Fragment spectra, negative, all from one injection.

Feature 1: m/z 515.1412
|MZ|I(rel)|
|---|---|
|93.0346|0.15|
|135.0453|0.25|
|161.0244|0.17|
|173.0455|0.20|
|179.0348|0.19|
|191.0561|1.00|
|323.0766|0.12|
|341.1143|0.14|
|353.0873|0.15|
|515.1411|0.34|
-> Ion C22H27O14-, likely [M-H]- of C22H28O14; structure open. Collision energy 27.5.
Structure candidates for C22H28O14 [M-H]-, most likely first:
17% O=C(C=Cc1ccc(OC2OC(CO)C(O)C(O)C2O)c(O)c1)OC1CC(O)(C(=O)O)CC(O)C1O
6% O=C(C=Cc1ccc(O)c(OC2OC(CO)C(O)C(O)C2O)c1)OC1CC(O)(C(=O)O)CC(O)C1O (in silico)
77% other

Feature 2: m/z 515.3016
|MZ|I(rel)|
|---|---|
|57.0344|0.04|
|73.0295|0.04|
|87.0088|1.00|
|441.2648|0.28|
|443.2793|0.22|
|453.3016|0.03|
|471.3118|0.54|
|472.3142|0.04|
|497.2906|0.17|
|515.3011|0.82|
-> Ion formula C30H43O7-; adduct and structure open. Class: Prenol lipids. Collision energy 27.5.

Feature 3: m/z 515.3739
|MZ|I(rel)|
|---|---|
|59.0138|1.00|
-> Ion formula C32H51O5-; adduct and structure open. Collision energy 27.5.

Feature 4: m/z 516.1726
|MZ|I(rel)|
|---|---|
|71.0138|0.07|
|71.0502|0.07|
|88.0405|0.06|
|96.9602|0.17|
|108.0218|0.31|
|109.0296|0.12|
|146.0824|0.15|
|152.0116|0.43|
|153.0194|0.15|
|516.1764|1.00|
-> Ion C22H30NO13-, likely [M-H]- of C22H31NO13; structure open. Class: Organooxygen compounds. Collision energy 27.5.

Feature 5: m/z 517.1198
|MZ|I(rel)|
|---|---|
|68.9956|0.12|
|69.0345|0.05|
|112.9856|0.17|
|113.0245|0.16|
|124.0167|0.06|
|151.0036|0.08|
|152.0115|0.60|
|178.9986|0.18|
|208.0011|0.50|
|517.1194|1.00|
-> Ion C21H25O15-, likely [M-H]- of C21H26O15; structure open. Collision energy 27.5.

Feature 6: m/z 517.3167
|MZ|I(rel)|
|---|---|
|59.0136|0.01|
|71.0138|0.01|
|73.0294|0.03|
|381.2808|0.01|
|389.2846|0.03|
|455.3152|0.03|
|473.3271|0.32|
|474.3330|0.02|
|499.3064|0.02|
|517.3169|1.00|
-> Ion C30H45O7-, likely [M-H]- of C30H46O7; structure open. Collision energy 27.5.
Structure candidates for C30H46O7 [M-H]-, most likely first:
13% jaligonic acid, CC1(C(=O)O)CCC2(C(=O)O)CCC3(C)C(=CCC4C5(C)CC(O)C(O)C(C)(CO)C5CCC43C)C2C1
11% CC1C(C(=O)O)CCC2(C(=O)O)CCC3(C)C(=CCC4C5(C)CC(O)C(O)C(C)(CO)C5CCC43C)C12
76% other

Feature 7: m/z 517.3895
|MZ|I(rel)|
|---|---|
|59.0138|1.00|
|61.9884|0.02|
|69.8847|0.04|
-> Ion formula C32H53O5-; adduct and structure open. Collision energy 27.5.
Structure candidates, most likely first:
11% CC(=O)OC1CC2C3(C)CCC(O)C(C)(C)C3CCC2(C)C2(C)CCC(C3(C)CCC(C(C)(C)O)O3)C12 as [M-H]-
4% gamma-Irigermanal, C=C1CCC(C)C(C)(C)C1CCC(C)=CCCC1(C)C(CCCO)C(=C(C)C=O)CCC1(C)O as [M+HCOO]-
85% other

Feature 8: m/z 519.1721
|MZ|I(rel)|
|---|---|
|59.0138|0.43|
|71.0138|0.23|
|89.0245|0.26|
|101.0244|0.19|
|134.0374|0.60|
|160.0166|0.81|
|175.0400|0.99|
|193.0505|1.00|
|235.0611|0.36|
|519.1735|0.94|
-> Ion formula C22H31O14-; adduct and structure open. Class: Fatty Acyls. Collision energy 27.5.

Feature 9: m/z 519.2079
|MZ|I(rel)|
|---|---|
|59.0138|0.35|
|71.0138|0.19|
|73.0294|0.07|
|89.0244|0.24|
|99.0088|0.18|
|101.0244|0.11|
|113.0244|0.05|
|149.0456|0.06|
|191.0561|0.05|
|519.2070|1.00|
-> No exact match. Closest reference: osmanthuside H, OCC1(O)COC(OCC2OC(OCCc3ccc(O)cc3)C(O)C(O)C2O)C1O ([M-H]- 431.1559), shifted by +88.0524 (+C4H8O2). So [M-H]- of C23H36O13. The link is tentative. Collision energy 27.5.

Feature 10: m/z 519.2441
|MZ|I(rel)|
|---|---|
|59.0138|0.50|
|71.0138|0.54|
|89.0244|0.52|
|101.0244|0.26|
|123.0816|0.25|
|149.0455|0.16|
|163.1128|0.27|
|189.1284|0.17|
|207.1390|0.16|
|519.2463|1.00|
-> Main product ions: 101.0244 C4H5O3-, 89.0244 C3H5O3-, 71.0138 C3H3O2-, 59.0138 C2H3O2-. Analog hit: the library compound | CC(C)=CCCC(C)=CCOC1OC(COC2OCC(O)(CO)C2O)C(O)C(O)C1O | [M+HCOO]- | delta +26.0157 | +C2H2. Formula C23H38O10, [M+HCOO]-. The link is tentative. Collision energy 27.5.

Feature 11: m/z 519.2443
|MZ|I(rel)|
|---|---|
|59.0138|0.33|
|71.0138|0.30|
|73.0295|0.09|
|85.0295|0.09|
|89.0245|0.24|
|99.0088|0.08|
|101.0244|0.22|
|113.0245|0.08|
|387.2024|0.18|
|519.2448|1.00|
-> Ion formula C24H39O12-; adduct and structure open. Collision energy 27.5.

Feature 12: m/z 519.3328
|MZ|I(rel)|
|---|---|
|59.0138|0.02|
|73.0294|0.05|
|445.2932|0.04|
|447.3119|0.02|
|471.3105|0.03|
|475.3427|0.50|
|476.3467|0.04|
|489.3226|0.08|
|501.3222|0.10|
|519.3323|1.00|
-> Peaks explained: 501.3222 C30H45O6-, 475.3427 C29H47O5-. Ion C30H47O7-, likely [M-H]- of C30H48O7; structure open. Collision energy 27.5.

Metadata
Source given for the study: Gardenia jasminoides
Acquired on: Q Exactive
Study: Reference metabolome of Gardenia jasminoides, several tissues, redundant spectra removed
